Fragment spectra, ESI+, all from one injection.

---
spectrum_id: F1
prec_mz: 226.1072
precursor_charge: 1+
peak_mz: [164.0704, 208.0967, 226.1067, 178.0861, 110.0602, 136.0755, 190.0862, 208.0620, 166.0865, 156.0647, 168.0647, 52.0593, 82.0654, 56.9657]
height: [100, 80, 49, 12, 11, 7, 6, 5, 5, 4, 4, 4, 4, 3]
assignment: ["C9H10NO2+ (C2H6O2 lost)", "C11H14NO3+ (H2O lost)", "C11H16NO4+ (precursor)", "C10H12NO2+ (CH4O2 lost)", "C6H8NO+", "C8H10NO+ (C3H6O3 lost)", "C11H12NO2+ (2 H2O lost)", null, "C9H12NO2+ (C2H4O2 lost)", null, null, null, null, null]
Interpretation: C11H16NO4+; most likely C11H15NO4 as [M+H]+. No structure assigned. Retention 0.8 min.

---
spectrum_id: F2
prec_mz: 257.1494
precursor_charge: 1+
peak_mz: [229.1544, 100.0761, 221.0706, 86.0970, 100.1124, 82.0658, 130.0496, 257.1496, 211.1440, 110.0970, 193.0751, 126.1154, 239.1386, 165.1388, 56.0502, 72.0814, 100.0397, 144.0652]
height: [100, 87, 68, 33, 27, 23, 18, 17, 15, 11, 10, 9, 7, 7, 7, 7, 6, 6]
assignment: ["C11H21N2O3+ (CO lost)", "C5H10NO+", null, "C5H12N+", "C6H14N+", "C5H8N+", "C5H8NO3+", "C12H21N2O4+ (precursor)", "C11H19N2O2+ (CH2O2 lost)", "C7H12N+", null, null, "C12H19N2O3+ (H2O lost)", "C10H17N2+ (C2H4O4 lost)", "C3H6N+", "C4H10N+", "C4H6NO2+", "C6H10NO3+"]
Interpretation: Composition C12H21N2O4+; not identified further. Retention 0.8 min.

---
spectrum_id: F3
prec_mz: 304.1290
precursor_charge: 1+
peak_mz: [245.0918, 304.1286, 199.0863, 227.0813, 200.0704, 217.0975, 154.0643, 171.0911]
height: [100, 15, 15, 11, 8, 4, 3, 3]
assignment: ["C13H13N2O3+ (C2H5NO lost)", "C15H18N3O4+ (precursor)", "C12H11N2O+", "C13H11N2O2+ (C2H7NO2 lost)", "C12H10NO2+", null, null, null]
Interpretation: Composition C15H18N3O4+; not identified further. Likely class: Carboxylic acids and derivatives. Retention 0.8 min.

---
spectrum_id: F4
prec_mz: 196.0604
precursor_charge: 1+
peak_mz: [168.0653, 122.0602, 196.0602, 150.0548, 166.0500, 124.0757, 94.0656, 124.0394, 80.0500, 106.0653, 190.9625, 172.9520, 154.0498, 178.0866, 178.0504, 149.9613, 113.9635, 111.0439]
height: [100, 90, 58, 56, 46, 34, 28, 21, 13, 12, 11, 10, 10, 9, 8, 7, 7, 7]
assignment: ["C8H10NO3+ (CO lost)", "C7H8NO+ (C2H2O3 lost)", "C9H10NO4+ (precursor)", "C8H8NO2+ (CH2O2 lost)", "C8H8NO3+ (CH2O lost)", "C7H10NO+ (C2O3 lost)", "C6H8N+", "C6H6NO2+ (C3H4O2 lost)", "C5H6N+", "C7H8N+ (C2H2O4 lost)", null, null, "C7H8NO3+ (C2H2O lost)", null, "C9H8NO3+ (H2O lost)", null, null, "C6H7O2+ (C3H3NO2 lost)"]
Interpretation: Composition C9H10NO4+; not identified further. Retention 0.8 min.

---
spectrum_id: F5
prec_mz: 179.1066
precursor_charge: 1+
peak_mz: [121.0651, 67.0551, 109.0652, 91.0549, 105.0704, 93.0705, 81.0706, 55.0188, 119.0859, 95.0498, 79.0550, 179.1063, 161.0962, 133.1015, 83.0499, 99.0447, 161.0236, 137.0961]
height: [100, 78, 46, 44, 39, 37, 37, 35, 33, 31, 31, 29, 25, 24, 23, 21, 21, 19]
assignment: ["C8H9O+ (C3H6O lost)", "C5H7+", "C7H9O+ (C4H6O lost)", "C7H7+ (C4H8O2 lost)", "C8H9+ (C3H6O2 lost)", "C7H9+ (C4H6O2 lost)", "C6H9+ (C5H6O2 lost)", "C3H3O+", "C9H11+ (C2H4O2 lost)", "C6H7O+ (C5H8O lost)", "C6H7+", "C11H15O2+ (precursor)", "C11H13O+ (H2O lost)", "C10H13+ (CH2O2 lost)", "C5H7O+ (C6H8O lost)", "C5H7O2+ (C6H8 lost)", null, "C9H13O+ (C2H2O lost)"]
Interpretation: Composition C11H15O2+; not identified further. Retention 0.8 min.

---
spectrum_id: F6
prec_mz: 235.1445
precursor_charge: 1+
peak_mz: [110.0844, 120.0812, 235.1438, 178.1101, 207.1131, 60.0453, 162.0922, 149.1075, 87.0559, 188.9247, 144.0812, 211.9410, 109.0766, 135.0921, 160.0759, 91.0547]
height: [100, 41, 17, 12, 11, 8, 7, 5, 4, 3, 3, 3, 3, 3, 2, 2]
assignment: [null, "C8H10N+", "C13H19N2O2+ (precursor)", "C10H14N2O+•", "C11H15N2O2+ (C2H4 lost)", "C2H6NO+", "C10H12NO+ (C3H7NO lost)", "C9H13N2+ (C4H6O2 lost)", "C3H7N2O+", null, null, null, null, null, null, null]
Interpretation: Composition C13H19N2O2+; not identified further. Retention 0.8 min.

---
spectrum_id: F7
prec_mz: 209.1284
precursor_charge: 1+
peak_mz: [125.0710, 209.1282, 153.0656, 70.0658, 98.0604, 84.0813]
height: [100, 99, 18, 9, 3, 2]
assignment: ["C6H9N2O+ (C5H8O lost)", "C11H17N2O2+ (precursor)", "C7H9N2O2+ (C4H8 lost)", "C4H8N+", null, null]
Interpretation: Composition C11H17N2O2+; not identified further. Retention 0.8 min.

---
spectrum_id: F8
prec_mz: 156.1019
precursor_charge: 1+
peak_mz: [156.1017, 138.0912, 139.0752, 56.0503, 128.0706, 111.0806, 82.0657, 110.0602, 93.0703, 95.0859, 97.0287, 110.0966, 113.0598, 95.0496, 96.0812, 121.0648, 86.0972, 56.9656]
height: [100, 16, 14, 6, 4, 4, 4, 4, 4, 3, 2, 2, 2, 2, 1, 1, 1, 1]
assignment: ["C8H14NO2+ (precursor)", "C8H12NO+ (H2O lost)", "C8H11O2+ (NH3 lost)", "C3H6N+", "C6H10NO2+ (C2H4 lost)", "C7H11O+ (CH3NO lost)", "C5H8N+ (C3H6O2 lost)", "C6H8NO+ (C2H6O lost)", "C7H9+ (CH5NO2 lost)", "C7H11+ (CH3NO2 lost)", "C5H5O2+ (C3H9N lost)", "C7H12N+ (CH2O2 lost)", "C6H9O2+ (C2H5N lost)", "C6H7O+ (C2H7NO lost)", "C6H10N+ (C2H4O2 lost)", "C8H9O+ (H2O + NH3 lost)", "C5H12N+ (C3H2O2 lost)", null]
Interpretation: C8H14NO2+; most likely C8H13NO2 as [M+H]+. No structure assigned. Retention 0.8 min.

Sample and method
Source: Solanum tuberosum
MS platform: Orbitrap
Material: tuber skin (periderm)
Extract: methanol with 1% acetic acid
